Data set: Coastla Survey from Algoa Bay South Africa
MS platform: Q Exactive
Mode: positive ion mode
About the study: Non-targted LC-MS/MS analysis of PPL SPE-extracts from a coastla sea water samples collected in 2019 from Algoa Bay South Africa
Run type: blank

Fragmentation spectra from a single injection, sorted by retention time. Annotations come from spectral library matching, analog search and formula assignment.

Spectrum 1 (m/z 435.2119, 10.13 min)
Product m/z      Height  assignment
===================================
   115.0757          23  C6H11O2+
   146.9818          25 C2H5NaO4P+
   203.0446           5 C6H13NaO4P+
   221.0549          13 C6H15NaO5P+
   321.1436         100 C12H27NaO6P+
   435.2138           6 C18H37NaO8P+ precursor
Call: C18H37NaO8P+; most likely C18H37O8P as [M+Na]+. No structure assigned. Likely class: Organic phosphoric acids and derivatives.
Ranked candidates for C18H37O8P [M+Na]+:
- bis(2-butoxyethyl) 2-(4-oxobutoxy)ethyl phosphate, CCCCOCCOP(=O)(OCCOCCCC)OCCOCCCC=O 0.11
- CCCCOCCOP(=O)(OCCOCCCC)OCCOC(=O)CCC (in silico) 0.08
- CCCCOCCOP(=O)(OCCOCCCC)OCCOC(=O)C(C)C (in silico) 0.03
- other 0.78

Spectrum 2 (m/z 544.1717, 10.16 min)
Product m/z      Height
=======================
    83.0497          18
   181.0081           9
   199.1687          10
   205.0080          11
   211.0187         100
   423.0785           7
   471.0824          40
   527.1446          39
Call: Unassigned.

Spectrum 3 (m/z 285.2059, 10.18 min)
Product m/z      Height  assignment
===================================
    79.0548           6     C6H7+
    80.9484           9
    81.0705          13     C6H9+
    83.0861           9    C6H11+
    85.0654           7    C5H9O+
    91.0547           6     C7H7+
    93.0704          17     C7H9+
    95.0859          21    C7H11+
    97.0651           8    C6H9O+
    97.1015           9    C7H13+
   105.0702           6     C8H9+
   107.0858          13    C8H11+
   109.1014          13    C8H13+
   111.1172           4    C8H15+
   119.0857          16    C9H11+
   121.1014          20    C9H13+
   123.0807          10   C8H11O+
   123.1169           8    C9H15+
   133.0649          33    C9H9O+
   133.1012          33   C10H13+
   135.1170           6   C10H15+
   137.0962          11   C9H13O+
   147.1167          10   C11H15+
   151.1119          11  C10H15O+
   157.1013           5
   161.1326           5
   165.1641           5   C12H21+
   175.1480           5   C13H19+
   189.1637          39 C14H21+ loss of C2H8O4
   199.1478          12 C15H19+ loss of CH10O4
   207.1743          21 C14H23O+ loss of C2H6O3
   217.1589          14 C15H21O+ loss of CH8O3
   225.1277           4
   235.1691          51 C15H23O2+ loss of CH6O2
   253.1794          16
   271.1902         100 C15H27O4+ loss of CH2
Call: C16H29O4+; most likely C16H28O4 as [M+H]+. No structure assigned.

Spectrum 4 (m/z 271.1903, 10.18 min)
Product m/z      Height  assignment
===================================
    79.0547          13     C6H7+
    81.0704          58     C6H9+
    83.0860          38    C6H11+
    85.0654          13    C5H9O+
    91.0546          14     C7H7+
    93.0703          45     C7H9+
    95.0860          84    C7H11+
    97.0654          18    C6H9O+
    97.1016          28    C7H13+
   105.0340          36    C7H5O+
   105.0701          17     C8H9+
   107.0857          33    C8H11+
   109.1016          66    C8H13+
   111.0805          14   C7H11O+
   111.1172          13    C8H15+
   119.0859          21    C9H11+
   121.1012          43    C9H13+
   123.0809          21   C8H11O+
   123.1169          29    C9H15+
   125.0969          14   C8H13O+
   133.1011          63   C10H13+
   135.1172          30   C10H15+
   137.0961          30   C9H13O+
   147.1169          18   C11H15+
   151.1120          22  C10H15O+
   165.1638          13   C12H21+
   189.1638          66 C14H21+ loss of CH6O4
   199.1484          18 C15H19+ loss of H8O4
   207.1746          29 C14H23O+ loss of CH2O2 + H2O
   217.1591          15 C15H21O+ loss of 3 H2O
   217.1954          14
   235.1695          62 C15H23O2+ loss of 2 H2O
   235.2059          14
   253.1796          13 C15H25O3+ loss of H2O
   254.1132          17
   271.1911         100 C15H27O4+ precursor
Call: Composition C15H27O4+; not identified further. Likely class: Fatty Acyls. Co-elutes with 3, which gives this ion as a fragment: possibly formed in the source.

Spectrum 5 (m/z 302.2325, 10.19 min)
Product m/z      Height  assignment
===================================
    81.0704           5     C6H9+
    93.0704           7     C7H9+
    95.0859           7    C7H11+
    97.1016           4    C7H13+
   107.0858           5    C8H11+
   109.1016           5    C8H13+
   119.0858           6    C9H11+
   121.1014           8    C9H13+
   123.0802           4   C8H11O+
   133.1013          15   C10H13+
   137.0961           7   C9H13O+
   151.1116           6  C10H15O+
   189.1638          21   C14H21+
   199.1479           8   C15H19+
   207.1742          11 C14H23O+ loss of C2H9NO3
   217.1591           5 C15H21O+ loss of CH11NO3
   229.1815           5
   235.1691          30 C15H23O2+ loss of CH9NO2
   253.1799          14 C15H25O3+ loss of CH7NO
   271.1902         100 C15H27O4+ loss of CH5N
   285.2054           5
Call: C16H32NO4+; most likely C16H28O4 as [M+NH4]+. No structure assigned.

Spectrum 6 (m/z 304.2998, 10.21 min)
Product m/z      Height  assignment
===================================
    91.0547          42     C7H7+
   212.2372          24 C14H30N+ loss of C7H8
   263.1982           4
   304.2997         100 C21H38N+ precursor
Call: [M]+ of C21H38N: Benzododecinium, CCCCCCCCCCCC[N+](C)(C)Cc1ccccc1, or an isomer much like it. Likely class: Benzene and substituted derivatives.
Ranked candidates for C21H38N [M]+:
- Benzododecinium, CCCCCCCCCCCC[N+](C)(C)Cc1ccccc1 0.97
- other 0.03

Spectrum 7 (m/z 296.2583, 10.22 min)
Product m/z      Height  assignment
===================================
    79.0548          15     C6H7+
    81.0705          65     C6H9+
    83.0498           7    C5H7O+
    83.0861          24    C6H11+
    93.0704          30     C7H9+
    95.0860          55    C7H11+
    97.0652           9    C6H9O+
    97.1016          13    C7H13+
   107.0858          26    C8H11+
   109.1014          31    C8H13+
   119.0858           8    C9H11+
   121.1014          46    C9H13+
   123.0806           8   C8H11O+
   123.1170          27    C9H15+
   127.1120           8   C8H15O+
   131.0852           9   C10H11+
   133.1012           8   C10H13+
   135.0806           8   C9H11O+
   135.1169          39   C10H15+
   137.0963           7   C9H13O+
   137.1324           9   C10H17+
   139.1118          12   C9H15O+
   141.1274          50   C9H17O+
   147.1168           7   C11H15+
   149.0959           8  C10H13O+
   149.1325          12   C11H17+
   153.1274          52  C10H17O+
   159.1169           8   C12H15+
   163.1117           7
   183.1379          25 C11H19O2+
   233.2265          18 C17H29+ loss of CH5NO2
   243.2104          18 C18H27+ loss of 2 H2O + NH3
   251.2370          13 C17H31O+ loss of CH3NO
   261.2211          33 C18H29O+ loss of H2O + NH3
   279.2317         100 C18H31O2+ loss of NH3
   296.2594          29 C18H34NO2+ precursor
Call: Composition C18H34NO2+; not identified further.

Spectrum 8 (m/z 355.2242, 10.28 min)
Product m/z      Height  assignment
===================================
    83.0861          19    C6H11+
    98.9846          29    H4O4P+
   101.0965          21   C6H13O+
   125.0001           9  C2H6O4P+
   143.0103          15  C2H8O5P+
   199.0730         100 C6H16O5P+
   255.1356          22 C10H24O5P+
   299.1626          10 C12H28O6P+ loss of C4H8
Call: C16H36O6P+; most likely C16H35O6P as [M+H]+. No structure assigned. Likely class: Organic phosphoric acids and derivatives.
Ranked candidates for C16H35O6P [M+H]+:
- CCCCOCCOP(=O)(OCCCC)OCCOCCCC (in silico) 0.22
- other 0.78

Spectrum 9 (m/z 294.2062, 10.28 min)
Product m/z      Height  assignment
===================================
   161.0960          36  C11H13O+
   165.0546          19   C9H9O3+
   175.1117          10  C12H15O+
   179.1065           9 C11H15O2+
   203.1066          43
   221.1171         100 C13H17O3+ loss of C4H11N
Call: Composition C17H28NO3+; not identified further. Likely class: Benzene and substituted derivatives.

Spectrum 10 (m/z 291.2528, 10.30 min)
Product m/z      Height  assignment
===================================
    83.0862           5    C6H11+
    85.1017          28    C6H13+
    89.0602         100
    95.0861           6    C7H11+
   107.0708           4  C4H11O3+
   117.0548           5   C5H9O3+
   133.0860          21
   151.0965          34  C6H15O4+
   250.0050           5
   273.1503           5
Call: C16H35O4+; most likely C16H34O4 as [M+H]+. No structure assigned. Likely class: Organooxygen compounds.
Ranked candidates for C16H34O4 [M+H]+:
- 2-[2-(2-decoxyethoxy)ethoxy]ethanol, CCCCCCCCCCOCCOCCOCCO 0.30
- 2-[2-[2-(8-methylnonoxy)ethoxy]ethoxy]ethanol, CC(C)CCCCCCCOCCOCCOCCO 0.16
- 2-[2-[2-(7-methylnonoxy)ethoxy]ethoxy]ethanol, CCC(C)CCCCCCOCCOCCOCCO 0.06
- 2-[2-[2-(3-methylnonoxy)ethoxy]ethoxy]ethanol, CCCCCCC(C)CCOCCOCCOCCO 0.06
- other 0.42

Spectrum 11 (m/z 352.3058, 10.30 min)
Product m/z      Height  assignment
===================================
    85.1017          23    C6H13+
    89.0602         100
   107.0707           5  C4H11O3+
   133.0860          39
   151.0962           6  C6H15O4+
   177.1123           9
   195.1227          38  C8H19O5+
   229.2162           6
   335.2791          41
Call: C18H42NO5+; most likely C18H38O5 as [M+NH4]+. No structure assigned. Likely class: Organooxygen compounds.
Ranked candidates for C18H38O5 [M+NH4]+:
- 2-[2-[2-(2-decoxyethoxy)ethoxy]ethoxy]ethanol, CCCCCCCCCCOCCOCCOCCOCCO 0.37
- 2-[2-[2-[2-(8-methylnonoxy)ethoxy]ethoxy]ethoxy]ethanol, CC(C)CCCCCCCOCCOCCOCCOCCO 0.05
- other 0.58

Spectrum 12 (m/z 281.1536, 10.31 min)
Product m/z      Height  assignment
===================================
    81.0704           4     C6H9+
    95.0860           5    C7H11+
   119.0857           5    C9H11+
   133.0649           5    C9H9O+
   175.0754         100 C11H11O2+
   235.1127           8 C17H15O+ loss of C2H6O
   248.1189           5
   263.1432          90 C19H19O+ loss of H2O
   281.1537          45 C19H21O2+ precursor
Call: C19H21O2+; most likely C19H20O2 as [M+H]+. No structure assigned.

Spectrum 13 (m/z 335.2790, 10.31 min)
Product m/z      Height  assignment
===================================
    80.9483           9
    81.0704           8     C6H9+
    85.1018          29    C6H13+
    89.0602         100
    93.0701           9     C7H9+
    95.0858          17    C7H11+
    99.0442           8   C5H7O2+
   105.0696           8     C8H9+
   107.0857          11    C8H11+
   109.1016          15    C8H13+
   121.1015          13    C9H13+
   123.1174           9    C9H15+
   131.0860           8   C10H11+
   133.0649           9
   133.0858          31
   135.0804           9   C9H11O+
   159.0806          13
   159.1170           9   C12H15+
   179.1429          10  C12H19O+
   182.9450          10
   184.9417          36
   193.1014           8
   195.1227          19  C8H19O5+
   208.1253          10
   221.0960          14
   221.1176          17
   229.1226           9
   236.1204          35
   246.2293          11
   271.1337          10
   278.9841           9
   281.2669           8
   289.1452          10
   294.1363           9
   307.0503          11
   317.0384          12
Call: C18H39O5+; most likely C18H38O5 as [M+H]+. No structure assigned. Likely class: Organooxygen compounds.
Ranked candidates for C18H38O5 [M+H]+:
- 2-[2-[2-(2-decoxyethoxy)ethoxy]ethoxy]ethanol, CCCCCCCCCCOCCOCCOCCOCCO 0.32
- other 0.68

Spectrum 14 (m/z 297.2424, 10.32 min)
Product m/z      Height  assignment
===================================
    79.0549          13     C6H7+
    81.0705          39     C6H9+
    83.0861          15    C6H11+
    93.0704          23     C7H9+
    95.0496           8    C6H7O+
    95.0860          51    C7H11+
    97.0652          18    C6H9O+
    97.1015           7    C7H13+
   105.0702           9     C8H9+
   107.0859          24    C8H11+
   109.0651           7    C7H9O+
   109.1015          26    C8H13+
   111.0807           8   C7H11O+
   119.0859          11    C9H11+
   121.1014          45    C9H13+
   123.0806           7   C8H11O+
   123.1171           9    C9H15+
   125.0961           6   C8H13O+
   133.0647           7    C9H9O+
   133.1013           9   C10H13+
   135.1169          33   C10H15+
   139.1120           6   C9H15O+
   145.1014           6   C11H13+
   147.1167          14   C11H15+
   149.0963           6  C10H13O+
   149.1326          15   C11H17+
   161.1326          19   C12H17+
   208.0887           8
   222.1040          16
   237.1276          56
   243.2105          10 C18H27+ loss of 3 H2O
   261.2215          29 C18H29O+ loss of 2 H2O
   265.1228          20
   279.2318         100 C18H31O2+ loss of H2O
   280.2350          10
   297.2390           6
Call: Composition C18H33O3+; not identified further.

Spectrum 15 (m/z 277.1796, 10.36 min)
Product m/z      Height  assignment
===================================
   161.0961          10  C11H13O+
   165.0550           5   C9H9O3+
   175.1114           4  C12H15O+
   179.1067          15 C11H15O2+ loss of C6H10O
   203.1067           8 C13H15O2+ loss of C4H10O
   221.1165           7
   235.1692         100 C15H23O2+ loss of C2H2O
   277.1800          81 C17H25O3+ precursor
Call: Composition C17H25O3+; not identified further.
Ranked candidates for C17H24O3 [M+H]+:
- CC(=O)OC=C1C=C(C(C)(C)C)C(=O)C(C(C)(C)C)=C1 0.26
- (3,6-ditert-butyl-2-formylphenyl) acetate, CC(=O)Oc1c(C(C)(C)C)ccc(C(C)(C)C)c1C=O 0.03
- other 0.71

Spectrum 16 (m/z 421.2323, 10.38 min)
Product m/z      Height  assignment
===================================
   141.0885           2 C6H14NaO2+
   146.9818          35 C2H5NaO4P+
   203.0444           5 C6H13NaO4P+
   221.0549          11 C6H15NaO5P+
   321.1436          30
   421.2325         100 C18H39NaO7P+ precursor
Call: C18H39NaO7P+; most likely C18H39O7P as [M+Na]+. No structure assigned. Likely class: Organic phosphoric acids and derivatives.
Ranked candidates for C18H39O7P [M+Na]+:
- Tri(butoxyethyl)phosphate, CCCCOCCOP(=O)(OCCOCCCC)OCCOCCCC 0.17
- other 0.83

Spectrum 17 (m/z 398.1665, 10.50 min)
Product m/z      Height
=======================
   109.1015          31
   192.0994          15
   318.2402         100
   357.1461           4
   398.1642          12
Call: Not annotated.

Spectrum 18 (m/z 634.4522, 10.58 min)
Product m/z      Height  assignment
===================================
    85.1017          22 C6H13+ (*CCCCCC)
    87.0447          20   C4H7O2+
    89.0602         100 C4H9O2+ (*CCOCCO)
    91.0546           5 C7H7+ benzyl/tropylium
   121.0650          21    C8H9O+
   131.0706           8  C6H11O3+
   133.0860          73 C6H13O3+ (*CCOCCOCCO)
   135.0805           6   C9H11O+
   147.0800          11  C10H11O+
   149.0960           7  C10H13O+
   163.1120           5  C11H15O+
   165.0911          14 C10H13O2+
   177.1124          14 C8H17O4+ (*CCOCCOCCOCCO)
   191.1064           5 C12H15O2+
   209.1175           4 C12H17O3+
   247.2055          30 C17H27O+ (*CCOc1ccc(CCCCCCCCC)cc1)
   273.2209           6
   291.2318          40 C19H31O2+ (*CCOCCOc1ccc(CCCCCCCCC)cc1)
   335.2574           6
   491.2884           4
   617.4217           9
Call: Level 2: Nonoxynol-9 | C33H60O10 | [M+NH4]+ | CCCCCCCCCc1ccc(OCCOCCOCCOCCOCCOCCOCCOCCOCCO)cc1. Belongs to Benzenoids / Phenol ethers.
